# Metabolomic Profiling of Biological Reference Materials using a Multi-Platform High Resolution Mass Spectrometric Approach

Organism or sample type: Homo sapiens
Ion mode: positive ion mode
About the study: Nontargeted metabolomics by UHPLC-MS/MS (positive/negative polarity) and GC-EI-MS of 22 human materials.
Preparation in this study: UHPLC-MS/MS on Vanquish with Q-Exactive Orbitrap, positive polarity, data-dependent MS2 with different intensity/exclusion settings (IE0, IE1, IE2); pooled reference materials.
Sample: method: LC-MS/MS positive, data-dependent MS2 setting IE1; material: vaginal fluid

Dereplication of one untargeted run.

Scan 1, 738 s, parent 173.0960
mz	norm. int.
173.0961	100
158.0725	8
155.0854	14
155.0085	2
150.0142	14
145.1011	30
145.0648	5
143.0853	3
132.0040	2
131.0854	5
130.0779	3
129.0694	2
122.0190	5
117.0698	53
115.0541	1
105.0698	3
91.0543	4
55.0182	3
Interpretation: The ion is C12H13O+. Possibly formed in the source.

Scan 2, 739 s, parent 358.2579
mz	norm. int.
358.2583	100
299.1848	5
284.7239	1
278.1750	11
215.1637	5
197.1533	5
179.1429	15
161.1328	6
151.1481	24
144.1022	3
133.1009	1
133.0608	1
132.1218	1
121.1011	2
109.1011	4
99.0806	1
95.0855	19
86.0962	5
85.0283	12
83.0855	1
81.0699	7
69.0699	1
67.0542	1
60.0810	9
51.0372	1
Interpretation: Level 3: CAR 12:1;O | C19H35NO5 | [M+H]+. Only the carbons, unsaturation and extra oxygens of the chain are known.

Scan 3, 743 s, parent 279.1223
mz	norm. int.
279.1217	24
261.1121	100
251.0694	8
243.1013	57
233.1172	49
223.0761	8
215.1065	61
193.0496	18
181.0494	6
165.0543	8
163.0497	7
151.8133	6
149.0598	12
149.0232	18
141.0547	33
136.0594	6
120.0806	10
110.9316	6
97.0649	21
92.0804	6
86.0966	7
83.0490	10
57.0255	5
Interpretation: Formula C15H18O5 ([M+H]+), rings plus double bonds: 7. No structure assigned.

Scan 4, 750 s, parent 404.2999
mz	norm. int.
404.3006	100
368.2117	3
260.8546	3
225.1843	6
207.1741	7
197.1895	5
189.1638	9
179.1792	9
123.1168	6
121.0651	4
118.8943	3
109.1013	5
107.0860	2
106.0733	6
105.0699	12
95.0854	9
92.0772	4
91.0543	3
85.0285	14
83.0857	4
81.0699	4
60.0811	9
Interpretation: CAR 14:0;O2, C21H41NO6, [M+H]+; acylcarnitine by its class-specific fragments.

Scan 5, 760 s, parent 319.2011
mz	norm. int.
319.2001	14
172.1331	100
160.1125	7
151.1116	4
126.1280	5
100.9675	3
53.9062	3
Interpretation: Ion C18H27N2O3+; neutral C18H26N2O3, RDBE 7; structure open.

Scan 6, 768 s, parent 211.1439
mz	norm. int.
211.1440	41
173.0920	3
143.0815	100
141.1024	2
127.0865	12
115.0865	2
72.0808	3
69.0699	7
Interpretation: The ion is C11H19N2O2+. Class: Azolidines.

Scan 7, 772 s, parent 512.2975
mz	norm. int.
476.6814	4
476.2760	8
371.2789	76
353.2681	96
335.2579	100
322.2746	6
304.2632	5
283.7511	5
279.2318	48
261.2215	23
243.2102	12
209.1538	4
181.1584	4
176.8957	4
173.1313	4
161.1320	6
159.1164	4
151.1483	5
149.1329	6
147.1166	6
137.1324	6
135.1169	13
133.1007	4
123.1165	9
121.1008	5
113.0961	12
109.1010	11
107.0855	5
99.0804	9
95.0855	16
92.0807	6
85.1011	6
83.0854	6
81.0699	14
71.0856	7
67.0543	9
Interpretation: The ion is C23H47NO9P+. Class: Glycerophospholipids.

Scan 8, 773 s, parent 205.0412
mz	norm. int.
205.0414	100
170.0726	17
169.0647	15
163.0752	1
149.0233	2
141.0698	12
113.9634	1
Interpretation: The ion is C12H10ClO+.

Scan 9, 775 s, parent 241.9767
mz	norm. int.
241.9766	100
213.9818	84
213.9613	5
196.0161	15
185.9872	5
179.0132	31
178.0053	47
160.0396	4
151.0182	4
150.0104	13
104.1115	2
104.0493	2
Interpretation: Likely formula C10H5Cl2NO2 ([M+H]+, ion C10H6Cl2NO2+).
Ranked candidates for C10H5Cl2NO2 [M+H]+: 7-chloro-4-oxo-1H-quinoline-2-carbonyl chloride, O=C(Cl)c1cc(=O)c2ccc(Cl)cc2[nH]1 (14%); none of these (86%)

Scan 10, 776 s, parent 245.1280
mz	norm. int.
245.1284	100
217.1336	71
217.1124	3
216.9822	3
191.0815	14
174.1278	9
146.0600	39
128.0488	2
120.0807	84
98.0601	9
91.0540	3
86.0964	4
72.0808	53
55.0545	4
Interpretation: The ion is C14H17N2O2+.

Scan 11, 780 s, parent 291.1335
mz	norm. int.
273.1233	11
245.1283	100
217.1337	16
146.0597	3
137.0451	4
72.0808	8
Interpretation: Likely formula C15H18N2O4 ([M+H]+, ion C15H19N2O4+).

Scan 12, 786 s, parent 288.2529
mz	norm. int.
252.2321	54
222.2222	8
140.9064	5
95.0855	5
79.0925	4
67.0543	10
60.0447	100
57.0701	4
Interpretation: Likely formula C16H33NO3 ([M+H]+, ion C16H34NO3+).

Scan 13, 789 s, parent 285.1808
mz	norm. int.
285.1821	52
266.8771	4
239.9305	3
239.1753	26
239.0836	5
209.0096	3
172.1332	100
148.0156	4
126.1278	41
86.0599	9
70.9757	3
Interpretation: Likely formula C14H24N2O4 ([M+H]+, ion C14H25N2O4+). Class: Carboxylic acids and derivatives.
Ranked candidates for C14H24N2O4 [M+H]+: CCC1CCC(NC(=O)C2CC(O)CN2)(C(=O)O)CC1 (6%); CCC1CCC(NC(=O)C2COCCN2)(C(=O)O)CC1 (3%); CCC1CCC(NC(=O)C(C)NC(C)=O)(C(=O)O)CC1 (3%); CCC1CCC(NC(=O)C2(N)CCOC2)(C(=O)O)CC1 (3%); none of these (85%)

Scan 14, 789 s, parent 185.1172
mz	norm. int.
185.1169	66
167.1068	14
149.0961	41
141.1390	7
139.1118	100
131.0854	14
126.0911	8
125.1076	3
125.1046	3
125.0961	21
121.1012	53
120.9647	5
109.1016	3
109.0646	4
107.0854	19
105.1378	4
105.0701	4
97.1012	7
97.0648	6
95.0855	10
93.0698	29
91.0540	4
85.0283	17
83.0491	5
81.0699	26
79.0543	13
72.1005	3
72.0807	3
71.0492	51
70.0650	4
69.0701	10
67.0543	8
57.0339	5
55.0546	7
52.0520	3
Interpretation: The ion is C10H17O3+.

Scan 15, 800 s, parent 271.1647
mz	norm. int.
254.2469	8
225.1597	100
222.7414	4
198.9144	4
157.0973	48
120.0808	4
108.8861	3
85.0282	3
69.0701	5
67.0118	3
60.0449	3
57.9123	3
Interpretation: The ion is C13H23N2O4+. Class: Carboxylic acids and derivatives.

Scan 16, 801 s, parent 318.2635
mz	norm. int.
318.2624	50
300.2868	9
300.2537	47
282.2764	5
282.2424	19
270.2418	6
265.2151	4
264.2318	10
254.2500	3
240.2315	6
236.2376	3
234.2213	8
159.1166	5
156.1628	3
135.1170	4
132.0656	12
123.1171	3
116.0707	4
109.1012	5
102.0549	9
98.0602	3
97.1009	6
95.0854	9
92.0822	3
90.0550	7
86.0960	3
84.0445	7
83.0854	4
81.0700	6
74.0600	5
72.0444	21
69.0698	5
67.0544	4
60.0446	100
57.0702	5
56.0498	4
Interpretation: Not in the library, but it fragments like Cer 20:0;O3 offset by -42.0470 = -C3H6. (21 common, 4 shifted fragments) Likely C17H35NO4, observed as [M+H]+. The scaffold is a hypothesis.

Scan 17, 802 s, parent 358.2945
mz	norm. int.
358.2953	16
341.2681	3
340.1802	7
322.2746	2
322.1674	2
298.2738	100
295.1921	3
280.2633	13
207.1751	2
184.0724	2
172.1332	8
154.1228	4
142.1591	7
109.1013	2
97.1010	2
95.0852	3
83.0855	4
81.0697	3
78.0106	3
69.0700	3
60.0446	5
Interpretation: The ion is C20H40NO4+.

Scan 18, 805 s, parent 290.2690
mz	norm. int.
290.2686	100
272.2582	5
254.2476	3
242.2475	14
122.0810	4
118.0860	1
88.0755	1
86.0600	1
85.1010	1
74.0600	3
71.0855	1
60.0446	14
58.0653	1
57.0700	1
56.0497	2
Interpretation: Likely formula C16H35NO3 ([M+H]+, ion C16H36NO3+).
